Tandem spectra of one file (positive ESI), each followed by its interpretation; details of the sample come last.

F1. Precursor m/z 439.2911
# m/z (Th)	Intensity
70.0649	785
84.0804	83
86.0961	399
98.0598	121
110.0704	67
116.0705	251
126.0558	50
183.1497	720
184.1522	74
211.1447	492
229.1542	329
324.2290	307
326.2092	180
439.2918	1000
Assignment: C22H39N4O5+; most likely C22H38N4O5 as [M+H]+. No structure assigned. Likely class: Polypeptides. Observed at 181 s.
Peak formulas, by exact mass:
- 70.0649 C4H8N+
- 84.0804 C5H10N+
- 86.0961 C5H12N+
- 98.0598 C5H8NO+
- 110.0704 C5H8N3+
- 116.0705 C5H10NO2+
- 126.0558 C6H8NO2+
- 211.1447 C11H19N2O2+
- 229.1542 C11H21N2O3+
- 324.2290 C17H30N3O3+
- 439.2918 precursor
Structure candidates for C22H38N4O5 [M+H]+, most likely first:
- CC(C)CC(N)C(=O)N1CCCC1C(=O)N1CCCC1C(=O)NC(CC(C)C)C(=O)O (4%)
- CCC(C)C(NC(=O)C1CCCN1C(=O)C1CCCN1C(=O)C(N)CC(C)C)C(=O)O (in silico) (4%)
- CCC(C)C(N)C(=O)N1CCCC1C(=O)N1CCCC1C(=O)NC(C(=O)O)C(C)CC (in silico) (3%)
- CCC(C)C(N)C(=O)N1CCCC1C(=O)N1CCCC1C(=O)NC(CC(C)C)C(=O)O (in silico) (3%)
- not listed (86%)

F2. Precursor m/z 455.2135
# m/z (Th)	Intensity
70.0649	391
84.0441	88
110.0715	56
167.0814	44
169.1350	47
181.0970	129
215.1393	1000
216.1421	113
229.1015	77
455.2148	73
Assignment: C20H31N4O8+; most likely C20H30N4O8 as [M+H]+. No structure assigned. Observed at 167 s.
Peak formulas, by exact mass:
- 70.0649 C4H8N+
- 84.0441 C4H6NO+
- 110.0715 C5H8N3+
- 167.0814 C8H11N2O2+
- 181.0970 C9H13N2O2+
- 215.1393 C10H19N2O3+
- 229.1015 C18H13+
- 455.2148 precursor
Structure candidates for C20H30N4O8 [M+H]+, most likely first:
- CC(C)C(NC(=O)C1CCCN1C(=O)C(CCC(=O)O)NC(=O)C1CCC(=O)N1)C(=O)O (in silico) (20%)
- not listed (80%)

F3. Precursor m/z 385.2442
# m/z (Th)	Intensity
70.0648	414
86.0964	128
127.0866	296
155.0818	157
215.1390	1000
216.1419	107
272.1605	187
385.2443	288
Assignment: C18H33N4O5+; most likely C18H32N4O5 as [M+H]+. No structure assigned. Likely class: Polypeptides. Observed at 190 s.
Peak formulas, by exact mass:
- 70.0648 C4H8N+
- 86.0964 C5H12N+
- 127.0866 C6H11N2O+
- 155.0818 C7H11N2O2+
- 215.1390 C10H19N2O3+
- 272.1605 C12H22N3O4+
- 385.2443 precursor
Structure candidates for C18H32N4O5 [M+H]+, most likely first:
- CC(C)CC(N)C(=O)NCC(=O)N1CCCC1C(=O)NC(C(=O)O)C(C)C (in silico) (11%)
- CCC(C)C(N)C(=O)NCC(=O)N1CCCC1C(=O)NC(C(=O)O)C(C)C (in silico) (9%)
- not listed (80%)

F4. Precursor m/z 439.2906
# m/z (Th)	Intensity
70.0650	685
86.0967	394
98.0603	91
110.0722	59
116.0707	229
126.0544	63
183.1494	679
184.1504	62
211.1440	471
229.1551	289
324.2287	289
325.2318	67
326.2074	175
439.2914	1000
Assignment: C22H39N4O5+; most likely C22H38N4O5 as [M+H]+. No structure assigned. Observed at 182 s.
Peak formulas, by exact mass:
- 70.0650 C4H8N+
- 86.0967 C5H12N+
- 98.0603 C5H8NO+
- 110.0722 C5H8N3+
- 116.0707 C5H10NO2+
- 126.0544 C6H8NO2+
- 211.1440 C11H19N2O2+
- 229.1551 C11H21N2O3+
- 324.2287 C17H30N3O3+
- 326.2074 C16H28N3O4+
- 439.2914 precursor
Structure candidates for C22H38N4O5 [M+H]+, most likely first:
- CC(C)CC(N)C(=O)N1CCCC1C(=O)N1CCCC1C(=O)NC(CC(C)C)C(=O)O (4%)
- CCC(C)C(NC(=O)C1CCCN1C(=O)C1CCCN1C(=O)C(N)CC(C)C)C(=O)O (in silico) (4%)
- CCC(C)C(N)C(=O)N1CCCC1C(=O)N1CCCC1C(=O)NC(C(=O)O)C(C)CC (in silico) (3%)
- CCC(C)C(N)C(=O)N1CCCC1C(=O)N1CCCC1C(=O)NC(CC(C)C)C(=O)O (in silico) (3%)
- not listed (86%)

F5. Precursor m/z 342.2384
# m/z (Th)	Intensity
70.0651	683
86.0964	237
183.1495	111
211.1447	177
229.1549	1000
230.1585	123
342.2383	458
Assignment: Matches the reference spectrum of diprotin A. Formula C17H31N3O4, ion [M+H]+, structure O=C(NC(C(=O)O)C(C)CC)C1CCCN1C(=O)C(N)C(C)CC. Isomers are not excluded. Observed at 178 s.
Peak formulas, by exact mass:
- 70.0651 C4H8N+
- 86.0964 C5H12N+
- 211.1447 C11H19N2O2+
- 229.1549 C11H21N2O3+
- 342.2383 precursor

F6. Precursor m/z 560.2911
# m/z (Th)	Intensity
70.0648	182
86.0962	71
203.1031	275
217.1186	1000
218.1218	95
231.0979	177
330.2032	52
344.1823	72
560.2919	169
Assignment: C24H42N5O10+; most likely C24H41N5O10 as [M+H]+. No structure assigned. Observed at 180 s.
Peak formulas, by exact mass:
- 70.0648 C4H8N+
- 86.0962 C5H12N+
- 203.1031 C8H15N2O4+
- 217.1186 C9H17N2O4+
- 231.0979 C9H15N2O5+
- 330.2032 C15H28N3O5+
- 344.1823 C15H26N3O6+
- 560.2919 precursor
Structure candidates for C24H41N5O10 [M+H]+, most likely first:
- CCC(C)C(NC(=O)C(CCC(=O)O)NC(=O)C(N)C(C)O)C(=O)N1CCCC1C(=O)NC(C(=O)O)C(C)O (in silico) (12%)
- CC(C)CC(NC(=O)C(CCC(=O)O)NC(=O)C(N)C(C)O)C(=O)N1CCCC1C(=O)NC(C(=O)O)C(C)O (in silico) (7%)
- not listed (81%)

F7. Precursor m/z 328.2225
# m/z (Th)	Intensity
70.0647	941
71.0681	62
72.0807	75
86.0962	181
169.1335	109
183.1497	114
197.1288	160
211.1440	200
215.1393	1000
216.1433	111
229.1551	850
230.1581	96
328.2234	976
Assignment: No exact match. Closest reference: diprotin A, CCC(C)C(N)C(=O)N1CCCC1C(=O)NC(C(=O)O)C(C)CC ([M+H]+ 342.2387), shifted by -14.0157 (-CH2). So [M+H]+ of C16H29N3O4. Reads as one CH2 fewer (demethylated form or lower homolog). The formula is firmer than the structure. Observed at 169 s.
Peak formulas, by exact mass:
- 70.0647 C4H8N+
- 72.0807 C4H10N+
- 86.0962 C5H12N+
- 169.1335 C9H17N2O+
- 197.1288 C10H17N2O2+
- 211.1440 C11H19N2O2+
- 215.1393 C10H19N2O3+
- 229.1551 C11H21N2O3+
- 328.2234 precursor

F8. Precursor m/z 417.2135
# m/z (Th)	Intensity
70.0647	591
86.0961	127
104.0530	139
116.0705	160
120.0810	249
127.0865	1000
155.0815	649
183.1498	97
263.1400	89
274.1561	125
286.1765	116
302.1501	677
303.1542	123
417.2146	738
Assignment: C21H29N4O5+; most likely C21H28N4O5 as [M+H]+. No structure assigned. Observed at 182 s.
Peak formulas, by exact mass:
- 70.0647 C4H8N+
- 86.0961 C5H12N+
- 116.0705 C5H10NO2+
- 120.0810 C8H10N+
- 127.0865 C6H11N2O+
- 155.0815 C7H11N2O2+
- 263.1400 C14H19N2O3+
- 274.1561 C15H20N3O2+
- 286.1765 C13H24N3O4+
- 302.1501 C16H20N3O3+
- 417.2146 precursor
Structure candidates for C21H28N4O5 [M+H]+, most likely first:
- NCC(=O)N1CCCC1C(=O)NC(Cc1ccccc1)C(=O)N1CCCC1C(=O)O (in silico) (17%)
- not listed (83%)

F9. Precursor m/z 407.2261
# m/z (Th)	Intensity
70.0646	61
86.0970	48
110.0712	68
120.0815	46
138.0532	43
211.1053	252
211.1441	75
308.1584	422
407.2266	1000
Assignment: C18H32N4NaO5+; most likely C18H32N4O5 as [M+Na]+. No structure assigned. Observed at 189 s.
Peak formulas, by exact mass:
- 70.0646 C4H8N+
- 86.0970 C5H12N+
- 110.0712 C5H8N3+
- 120.0815 C8H10N+
- 138.0532 C5H9NNaO2+
- 211.1441 C11H19N2O2+
- 308.1584 C13H23N3NaO4+
- 407.2266 precursor
Structure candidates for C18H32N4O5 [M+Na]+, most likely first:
- CCC(C)C(N)C(=O)NCC(=O)N1CCCC1C(=O)NC(C(=O)O)C(C)C (in silico) (12%)
- CC(C)CC(N)C(=O)NCC(=O)N1CCCC1C(=O)NC(C(=O)O)C(C)C (in silico) (12%)
- not listed (76%)

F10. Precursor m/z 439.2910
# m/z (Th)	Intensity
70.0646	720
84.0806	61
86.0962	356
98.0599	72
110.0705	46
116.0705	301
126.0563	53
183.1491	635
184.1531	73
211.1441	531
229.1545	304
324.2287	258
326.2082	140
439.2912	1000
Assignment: C22H39N4O5+; most likely C22H38N4O5 as [M+H]+. No structure assigned. Observed at 180 s.
Peak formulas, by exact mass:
- 70.0646 C4H8N+
- 84.0806 C5H10N+
- 86.0962 C5H12N+
- 98.0599 C5H8NO+
- 110.0705 C5H8N3+
- 116.0705 C5H10NO2+
- 211.1441 C11H19N2O2+
- 229.1545 C11H21N2O3+
- 324.2287 C17H30N3O3+
- 326.2082 C16H28N3O4+
- 439.2912 precursor
Structure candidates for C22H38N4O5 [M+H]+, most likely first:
- CC(C)CC(N)C(=O)N1CCCC1C(=O)N1CCCC1C(=O)NC(CC(C)C)C(=O)O (4%)
- CCC(C)C(NC(=O)C1CCCN1C(=O)C1CCCN1C(=O)C(N)CC(C)C)C(=O)O (in silico) (4%)
- CCC(C)C(N)C(=O)N1CCCC1C(=O)N1CCCC1C(=O)NC(C(=O)O)C(C)CC (in silico) (3%)
- CCC(C)C(N)C(=O)N1CCCC1C(=O)N1CCCC1C(=O)NC(CC(C)C)C(=O)O (in silico) (3%)
- not listed (86%)

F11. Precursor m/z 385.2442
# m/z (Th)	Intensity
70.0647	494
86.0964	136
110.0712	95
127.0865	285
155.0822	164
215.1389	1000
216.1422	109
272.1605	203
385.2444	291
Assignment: C18H33N4O5+; most likely C18H32N4O5 as [M+H]+. No structure assigned. Observed at 175 s.
Peak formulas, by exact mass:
- 70.0647 C4H8N+
- 86.0964 C5H12N+
- 110.0712 C5H8N3+
- 127.0865 C6H11N2O+
- 155.0822 C7H11N2O2+
- 215.1389 C10H19N2O3+
- 272.1605 C12H22N3O4+
- 385.2444 precursor
Structure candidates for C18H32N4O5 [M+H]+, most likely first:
- CC(C)CC(N)C(=O)NCC(=O)N1CCCC1C(=O)NC(C(=O)O)C(C)C (in silico) (11%)
- CCC(C)C(N)C(=O)NCC(=O)N1CCCC1C(=O)NC(C(=O)O)C(C)C (in silico) (9%)
- not listed (80%)

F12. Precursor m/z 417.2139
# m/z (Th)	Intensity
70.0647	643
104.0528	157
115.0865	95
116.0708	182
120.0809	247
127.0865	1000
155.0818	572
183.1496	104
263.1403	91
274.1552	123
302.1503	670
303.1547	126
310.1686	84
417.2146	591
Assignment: C21H29N4O5+; most likely C21H28N4O5 as [M+H]+. No structure assigned. Likely class: Polypeptides. Observed at 180 s.
Peak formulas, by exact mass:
- 70.0647 C4H8N+
- 115.0865 C5H11N2O+
- 116.0708 C5H10NO2+
- 120.0809 C8H10N+
- 127.0865 C6H11N2O+
- 155.0818 C7H11N2O2+
- 263.1403 C14H19N2O3+
- 274.1552 C15H20N3O2+
- 302.1503 C16H20N3O3+
- 417.2146 precursor
Structure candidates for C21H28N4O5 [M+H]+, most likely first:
- NCC(=O)N1CCCC1C(=O)NC(Cc1ccccc1)C(=O)N1CCCC1C(=O)O (in silico) (17%)
- not listed (83%)

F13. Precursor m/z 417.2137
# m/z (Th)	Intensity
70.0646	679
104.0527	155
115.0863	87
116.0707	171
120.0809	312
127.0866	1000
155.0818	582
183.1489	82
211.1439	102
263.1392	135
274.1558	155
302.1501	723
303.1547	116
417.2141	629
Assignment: C21H29N4O5+; most likely C21H28N4O5 as [M+H]+. No structure assigned. Observed at 179 s.
Peak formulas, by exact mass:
- 70.0646 C4H8N+
- 115.0863 C5H11N2O+
- 116.0707 C5H10NO2+
- 120.0809 C8H10N+
- 127.0866 C6H11N2O+
- 155.0818 C7H11N2O2+
- 211.1439 C11H19N2O2+
- 263.1392 C14H19N2O3+
- 274.1558 C15H20N3O2+
- 302.1501 C16H20N3O3+
- 417.2141 precursor
Structure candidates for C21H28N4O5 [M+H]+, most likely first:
- NCC(=O)N1CCCC1C(=O)NC(Cc1ccccc1)C(=O)N1CCCC1C(=O)O (in silico) (21%)
- not listed (79%)

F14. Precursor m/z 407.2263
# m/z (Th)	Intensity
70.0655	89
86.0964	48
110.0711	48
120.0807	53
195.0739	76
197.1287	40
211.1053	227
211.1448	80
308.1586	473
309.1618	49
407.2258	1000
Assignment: C18H32N4NaO5+; most likely C18H32N4O5 as [M+Na]+. No structure assigned. Observed at 190 s.
Peak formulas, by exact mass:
- 70.0655 C4H8N+
- 86.0964 C5H12N+
- 110.0711 C5H8N3+
- 120.0807 C8H10N+
- 197.1287 C10H17N2O2+
- 407.2258 precursor
Structure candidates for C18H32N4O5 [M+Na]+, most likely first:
- CCC(C)C(N)C(=O)NCC(=O)N1CCCC1C(=O)NC(C(=O)O)C(C)C (in silico) (9%)
- CC(C)CC(N)C(=O)NCC(=O)N1CCCC1C(=O)NC(C(=O)O)C(C)C (in silico) (9%)
- not listed (82%)

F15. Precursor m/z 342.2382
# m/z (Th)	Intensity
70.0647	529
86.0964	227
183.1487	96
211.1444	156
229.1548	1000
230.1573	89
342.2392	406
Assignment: Level 2: diprotin A | C17H31N3O4 | [M+H]+ | CCC(C)C(N)C(=O)N1CCCC1C(=O)NC(C(=O)O)C(C)CC No standard was run, so an isomer is possible. Observed at 177 s.
Peak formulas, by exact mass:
- 70.0647 C4H8N+
- 86.0964 C5H12N+
- 211.1444 C11H19N2O2+
- 229.1548 C11H21N2O3+
- 342.2392 precursor

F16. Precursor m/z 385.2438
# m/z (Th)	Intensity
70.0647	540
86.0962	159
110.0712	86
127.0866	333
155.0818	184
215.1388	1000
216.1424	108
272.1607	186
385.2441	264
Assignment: C18H33N4O5+; most likely C18H32N4O5 as [M+H]+. No structure assigned. Likely class: Polypeptides. Observed at 176 s.
Peak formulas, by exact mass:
- 70.0647 C4H8N+
- 86.0962 C5H12N+
- 110.0712 C5H8N3+
- 127.0866 C6H11N2O+
- 155.0818 C7H11N2O2+
- 215.1388 C10H19N2O3+
- 272.1607 C12H22N3O4+
- 385.2441 precursor
Structure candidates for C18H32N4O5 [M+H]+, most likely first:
- CC(C)CC(N)C(=O)NCC(=O)N1CCCC1C(=O)NC(C(=O)O)C(C)C (in silico) (11%)
- CCC(C)C(N)C(=O)NCC(=O)N1CCCC1C(=O)NC(C(=O)O)C(C)C (in silico) (9%)
- not listed (80%)

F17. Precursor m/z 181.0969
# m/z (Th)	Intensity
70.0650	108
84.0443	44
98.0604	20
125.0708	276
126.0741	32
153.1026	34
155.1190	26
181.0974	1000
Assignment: Ion formula C9H13N2O2+; adduct and structure open. Observed at 169 s.
Peak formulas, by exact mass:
- 70.0650 C4H8N+
- 84.0443 C4H6NO+
- 98.0604 C5H8NO+
- 125.0708 C6H9N2O+
- 153.1026 C8H13N2O+
- 181.0974 precursor

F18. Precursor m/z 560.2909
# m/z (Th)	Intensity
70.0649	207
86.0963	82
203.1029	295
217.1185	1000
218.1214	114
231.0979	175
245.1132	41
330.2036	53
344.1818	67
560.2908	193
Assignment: C24H42N5O10+; most likely C24H41N5O10 as [M+H]+. No structure assigned. Likely class: Polypeptides. Observed at 178 s.
Peak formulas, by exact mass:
- 70.0649 C4H8N+
- 86.0963 C5H12N+
- 203.1029 C8H15N2O4+
- 217.1185 C9H17N2O4+
- 231.0979 C9H15N2O5+
- 245.1132 C10H17N2O5+
- 330.2036 C15H28N3O5+
- 344.1818 C15H26N3O6+
- 560.2908 precursor
Structure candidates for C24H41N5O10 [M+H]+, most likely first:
- CCC(C)C(NC(=O)C(CCC(=O)O)NC(=O)C(N)C(C)O)C(=O)N1CCCC1C(=O)NC(C(=O)O)C(C)O (in silico) (9%)
- CC(C)CC(NC(=O)C(CCC(=O)O)NC(=O)C(N)C(C)O)C(=O)N1CCCC1C(=O)NC(C(=O)O)C(C)O (in silico) (5%)
- not listed (86%)

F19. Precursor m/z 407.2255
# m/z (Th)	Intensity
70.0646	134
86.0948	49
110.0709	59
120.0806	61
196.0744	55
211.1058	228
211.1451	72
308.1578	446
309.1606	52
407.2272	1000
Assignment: C18H32N4NaO5+; most likely C18H32N4O5 as [M+Na]+. No structure assigned. Likely class: Polypeptides. Observed at 185 s.
Peak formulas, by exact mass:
- 70.0646 C4H8N+
- 110.0709 C5H8N3+
- 120.0806 C8H10N+
- 211.1058 C8H16N2NaO3+
- 308.1578 C13H23N3NaO4+
- 407.2272 precursor
Structure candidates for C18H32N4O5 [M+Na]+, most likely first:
- CCC(C)C(N)C(=O)NCC(=O)N1CCCC1C(=O)NC(C(=O)O)C(C)C (in silico) (9%)
- CC(C)CC(N)C(=O)NCC(=O)N1CCCC1C(=O)NC(C(=O)O)C(C)C (in silico) (9%)
- not listed (82%)

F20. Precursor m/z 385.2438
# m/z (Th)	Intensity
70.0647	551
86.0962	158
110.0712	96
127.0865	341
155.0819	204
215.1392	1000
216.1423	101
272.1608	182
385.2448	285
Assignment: C18H33N4O5+; most likely C18H32N4O5 as [M+H]+. No structure assigned. Observed at 177 s.
Peak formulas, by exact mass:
- 70.0647 C4H8N+
- 86.0962 C5H12N+
- 110.0712 C5H8N3+
- 127.0865 C6H11N2O+
- 155.0819 C7H11N2O2+
- 215.1392 C10H19N2O3+
- 272.1608 C12H22N3O4+
- 385.2448 precursor
Structure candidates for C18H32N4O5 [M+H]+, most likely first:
- CC(C)CC(N)C(=O)NCC(=O)N1CCCC1C(=O)NC(C(=O)O)C(C)C (in silico) (11%)
- CCC(C)C(N)C(=O)NCC(=O)N1CCCC1C(=O)NC(C(=O)O)C(C)C (in silico) (9%)
- not listed (80%)

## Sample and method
Sample origin: Burkholderia
Mass spectrometer: impact
Extract: solid-phase extraction
Medium: LB
Treatment: untreated control
Time: 24 h
Strain: Burkholderia ambifaria H14274
Data set: Burkholderia trimethoprim LB
